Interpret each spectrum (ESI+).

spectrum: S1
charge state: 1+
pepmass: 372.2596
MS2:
87.0442|76 [C4H7O2+]
89.0599|999 [C4H9O2+]
103.0391|142 [C4H7O3+]
133.0861|984 [C6H13O3+]
177.1124|286 [C8H17O4+ (loss of C8H21NO4)]
221.1385|45
239.1492|68 [C10H23O6+ (loss of C6H15NO2)]
273.1126|46
283.1754|56 [C12H27O7+ (loss of C4H11NO)]
291.1233|63
309.0976|42
319.1184|70
327.2017|759 [C14H31O8+ (loss of C2H7N)]
337.0920|57
337.1291|81
354.1556|43
355.1404|46
Annotation: Likely formula C16H34O8 ([M+NH4]+, ion C16H38NO8+). Likely class: Organooxygen compounds. Estimated probability 0.95. Retention time: 3.4 min.
Possible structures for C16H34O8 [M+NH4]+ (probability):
0.20 CCOCCOCCOCCOCCOCCOCCOCCO
0.80 not listed

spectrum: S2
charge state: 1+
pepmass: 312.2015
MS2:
89.0599|419 [C4H9O2+]
101.0599|347 [C5H9O2+]
117.0547|999 [C5H9O3+ (loss of C8H21NO4)]
133.0861|388 [C6H13O3+ (loss of C7H17NO4)]
145.0497|290 [C6H9O4+ (loss of C7H21NO3)]
145.0863|178 [C7H13O3+ (loss of C6H17NO4)]
152.0707|198 [C8H10NO2+ (loss of C5H20O5)]
198.0763|219
202.1225|147
203.1069|127
220.0968|103
230.1176|120
248.0929|165
248.1288|252
266.1035|129
266.1394|277
267.1444|600 [C11H23O7+ (loss of C2H7N)]
276.0880|156
276.1241|206
294.0982|365
294.1348|413
295.1755|261 [C13H27O7+ (loss of NH3)]
Annotation: Likely formula C13H26O7 ([M+NH4]+, ion C13H30NO7+). Estimated probability 0.96. Retention time: 3.3 min.
Possible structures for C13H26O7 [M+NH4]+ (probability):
0.17 CCOC(=O)CCOCCOCCOCCOCCO
0.07 CCOCCOCCOCCOCCOCC(=O)OC
0.76 not listed

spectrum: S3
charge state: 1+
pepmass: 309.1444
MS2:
89.0598|183 [C4H9O2+]
133.0860|100 [C6H13O3+ (loss of C9H8N2O2)]
138.0914|181 [C8H12NO+ (loss of C7H9NO4)]
161.0960|62 [C11H13O+ (loss of C4H8N2O4)]
175.1117|68 [C12H15O+ (loss of C3H6N2O4)]
189.0907|61 [C12H13O2+ (loss of C3H8N2O3)]
193.0495|91 [C10H9O4+ (loss of C5H12N2O)]
203.1051|66
217.0842|69
235.0602|278 [C12H11O5+ (loss of C3H10N2)]
245.1199|66
246.1128|99 [C14H16NO3+ (loss of CH5NO2)]
247.1076|73 [C13H15N2O3+ (loss of C2H6O2)]
263.1405|92
264.1236|88 [C14H18NO4+ (loss of CH3NO)]
273.1199|75
277.0709|281
277.1169|76
291.0967|259
291.1335|358 [C15H19N2O4+ (loss of H2O)]
292.1183|115 [C15H18NO5+ (loss of NH3)]
309.1451|999 [C15H21N2O5+ precursor]
Annotation: Composition C15H21N2O5+; not identified further. Estimated probability 0.99. Retention time: 3.3 min.

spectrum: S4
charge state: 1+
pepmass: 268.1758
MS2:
87.0442|999 [C4H7O2+ (loss of C7H19NO4)]
89.0598|71 [C4H9O2+ (loss of C7H17NO4)]
131.0704|218 [C6H11O3+ (loss of C5H15NO3)]
219.1231|217 [C10H19O5+ (loss of CH7NO)]
236.1495|55 [C10H22NO5+ (loss of CH4O)]
237.1337|68 [C10H21O6+ (loss of CH5N)]
250.1443|42
250.2169|71
Annotation: Likely formula C11H22O6 ([M+NH4]+, ion C11H26NO6+). Estimated probability 0.98. Retention time: 3.5 min.
Possible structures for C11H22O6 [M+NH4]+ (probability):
0.12 methyl 3-[2-[2-(2-methoxyethoxy)ethoxy]ethoxy]propanoate, COCCOCCOCCOCCC(=O)OC
0.88 not listed

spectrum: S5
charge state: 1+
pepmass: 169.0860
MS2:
81.0701|129 [C6H9+ (loss of C3H4O3)]
85.0650|97 [C5H9O+ (loss of C4H4O2)]
95.0856|83 [C7H11+ (loss of C2H2O3)]
99.0806|149 [C6H11O+ (loss of C3H2O2)]
105.0700|41 [C8H9+ (loss of CH2O2 + H2O)]
109.0287|43 [C6H5O2+ (loss of C3H8O)]
109.0649|561 [C7H9O+ (loss of C2H4O2)]
111.0442|999 [C6H7O2+ (loss of C3H6O)]
123.0806|607 [C8H11O+ (loss of CH2O2)]
127.0755|612 [C7H11O2+ (loss of C2H2O)]
141.0547|105 [C7H9O3+ (loss of C2H4)]
141.0910|46 [C8H13O2+ (loss of CO)]
151.0755|270 [C9H11O2+ (loss of H2O)]
169.0861|782 [C9H13O3+ precursor]
Annotation: Likely formula C9H12O3 ([M+H]+, ion C9H13O3+). Estimated probability 0.83. Retention time: 3.6 min.
Possible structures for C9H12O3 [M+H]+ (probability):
0.22 3-methyl-2-(3-oxobutyl)-2H-furan-5-one, CC(=O)CCC1OC(=O)C=C1C
0.04 3,5-dimethyl-5-(2-oxopropyl)furan-2-one, CC(=O)CC1(C)C=C(C)C(=O)O1
0.03 8-oxaspiro[4.5]decane-7,9-dione, O=C1CC2(CCCC2)CC(=O)O1
0.71 not listed

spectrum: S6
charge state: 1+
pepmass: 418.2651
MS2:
87.0443|113 [C4H7O2+]
89.0599|999 [C4H9O2+]
101.0599|210 [C5H9O2+]
133.0861|770 [C6H13O3+]
145.0861|245 [C7H13O3+]
151.0969|46 [C6H15O4+]
163.0973|47 [C7H15O4+]
177.1125|119 [C8H17O4+]
189.1124|51 [C9H17O4+]
195.1231|71 [C8H19O5+]
207.1226|51 [C9H19O5+]
239.1492|42 [C10H23O6+ (loss of C7H17NO4)]
319.1181|55
337.1288|46
365.1238|67
383.1352|58
401.2389|327 [C17H37O10+ (loss of NH3)]
Annotation: Likely formula C17H36O10 ([M+NH4]+, ion C17H40NO10+). Estimated probability 0.99. Retention time: 3.4 min.

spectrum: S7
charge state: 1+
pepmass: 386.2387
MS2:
87.0442|585 [C4H7O2+]
89.0598|646 [C4H9O2+]
103.0391|999 [C4H7O3+]
107.0703|59 [C4H11O3+]
113.0599|55 [C6H9O2+]
131.0704|173 [C6H11O3+]
133.0860|653 [C6H13O3+]
147.0654|158 [C6H11O4+]
175.0970|115 [C8H15O4+]
177.1123|161 [C8H17O4+]
191.0924|84 [C8H15O5+ (loss of C8H21NO4)]
207.1228|105 [C9H19O5+ (loss of C7H17NO4)]
235.1178|135
295.1755|59 [C13H27O7+ (loss of C3H9NO2)]
305.1046|62
313.1861|63 [C13H29O8+ (loss of C3H7NO)]
323.1160|53
323.1728|58
333.0995|56
341.1812|639 [C14H29O9+ (loss of C2H7N)]
351.1113|97
369.1153|60
Annotation: Likely formula C16H32O9 ([M+NH4]+, ion C16H36NO9+). Estimated probability 0.96. Retention time: 3.3 min.
Possible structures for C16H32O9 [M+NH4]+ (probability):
0.14 CCOC(=O)COCCOCCOCCOCCOCCOCCO
0.86 not listed

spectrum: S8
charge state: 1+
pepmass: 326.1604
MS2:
88.0394|214 [C3H6NO2+]
94.0652|84 [C6H8N+]
95.0857|117 [C7H11+]
117.0547|206 [C5H9O3+]
126.0550|64 [C6H8NO2+]
140.0707|107 [C7H10NO2+ (loss of C9H14O4)]
173.0961|53 [C12H13O+ (loss of C4H11NO5)]
191.1068|58 [C12H15O2+ (loss of C4H9NO4)]
216.1386|62 [C14H18NO+ (loss of C2H6O5)]
234.1120|66 [C13H16NO3+ (loss of C3H8O3)]
234.1487|74 [C14H20NO2+ (loss of C2H4O4)]
262.1090|103
262.1442|91 [C15H20NO3+ (loss of CH2O2 + H2O)]
266.1012|57
280.1197|110
280.1545|856 [C15H22NO4+ (loss of CH2O2)]
290.1038|98
308.1137|226
308.1496|168 [C16H22NO5+ (loss of H2O)]
308.1862|91
309.1442|89
326.1606|999 [C16H24NO6+ precursor]
Annotation: Likely formula C16H23NO6 ([M+H]+, ion C16H24NO6+). Estimated probability 0.90. Retention time: 3.5 min.

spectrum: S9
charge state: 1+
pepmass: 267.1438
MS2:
89.0599|209 [C4H9O2+ (loss of C7H14O5)]
117.0548|999 [C5H9O3+ (loss of C6H14O4)]
133.0861|119 [C6H13O3+ (loss of C5H10O4)]
Annotation: Composition C11H23O7+; not identified further. Likely class: Carboxylic acids and derivatives. Estimated probability 1.00. Retention time: 3.3 min.

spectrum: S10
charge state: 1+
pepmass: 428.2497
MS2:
83.0494|160 [C5H7O+]
85.0287|133 [C4H5O2+]
87.0442|508 [C4H7O2+]
89.0598|999 [C4H9O2+]
95.0492|97 [C6H7O+]
99.0442|567 [C5H7O2+]
111.0442|336 [C6H7O2+]
113.0598|93 [C6H9O2+]
125.0600|121 [C7H9O2+]
129.0547|153 [C6H9O3+]
133.0861|527 [C6H13O3+]
155.0705|331 [C8H11O3+]
173.0811|304 [C8H13O4+]
177.1126|145 [C8H17O4+]
217.1071|245 [C10H17O5+]
261.1340|107
347.1131|132
375.1034|109
393.1131|198
393.1567|97
411.1278|120
411.2221|639 [C18H35O10+ (loss of NH3)]
Annotation: Likely formula C18H34O10 ([M+NH4]+, ion C18H38NO10+). Estimated probability 0.95. Retention time: 3.5 min.

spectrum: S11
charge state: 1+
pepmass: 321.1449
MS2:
99.0442|29 [C5H7O2+]
124.0758|40 [C7H10NO+ (loss of C9H11NO4)]
173.0963|31 [C12H13O+ (loss of C4H8N2O4)]
178.1100|31
187.1113|35 [C13H15O+ (loss of C3H6N2O4)]
215.1041|44
229.1199|43
243.1122|56 [C14H15N2O2+ (loss of C2H6O3)]
245.1293|76 [C14H17N2O2+ (loss of C2H4O3)]
257.1148|44
258.1129|29 [C15H16NO3+ (loss of CH5NO2)]
261.1222|47
271.1080|242 [C15H15N2O3+ (loss of CH6O2)]
275.1351|51
277.1548|63 [C15H21N2O3+ (loss of CO2)]
285.1180|36
289.1184|170 [C15H17N2O4+ (loss of CH4O)]
303.0944|52
303.1334|313 [C16H19N2O4+ (loss of H2O)]
303.1696|56
304.1190|42 [C16H18NO5+ (loss of NH3)]
321.1451|999 [C16H21N2O5+ precursor]
Annotation: Composition C16H21N2O5+; not identified further. Estimated probability 0.97. Retention time: 3.5 min.

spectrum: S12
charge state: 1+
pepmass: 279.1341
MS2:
87.0443|162 [C4H7O2+ (loss of C10H12N2O2)]
89.0599|168
103.0392|289 [C4H7O3+ (loss of C10H12N2O)]
119.0858|48 [C9H11+ (loss of C5H8N2O4)]
124.0760|58 [C7H10NO+ (loss of C7H9NO3)]
131.0706|90 [C6H11O3+ (loss of C8H8N2O)]
133.0862|49
145.1014|64 [C11H13+ (loss of C3H6N2O4)]
159.0807|46 [C11H11O+ (loss of C3H8N2O3)]
163.0869|438 [C9H11N2O+ (loss of C5H8O3)]
173.0961|73 [C12H13O+ (loss of C2H6N2O3)]
187.1113|53 [C13H15O+ (loss of CH4N2O3)]
215.1054|66
229.0984|70
233.1188|43
233.1292|52 [C13H17N2O2+ (loss of CH2O2)]
234.1129|65 [C13H16NO3+ (loss of CH3NO)]
247.1087|123 [C13H15N2O3+ (loss of CH4O)]
261.1236|325 [C14H17N2O3+ (loss of H2O)]
261.1585|61
262.1081|49 [C14H16NO4+ (loss of NH3)]
279.1345|999 [C14H19N2O4+ precursor]
Annotation: Best ion formula, uncertain: C14H19N2O4+. Estimated probability 0.86. Retention time: 3.6 min.

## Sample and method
Source given for the study: environmental samples
Instrument: Q Exactive
Material: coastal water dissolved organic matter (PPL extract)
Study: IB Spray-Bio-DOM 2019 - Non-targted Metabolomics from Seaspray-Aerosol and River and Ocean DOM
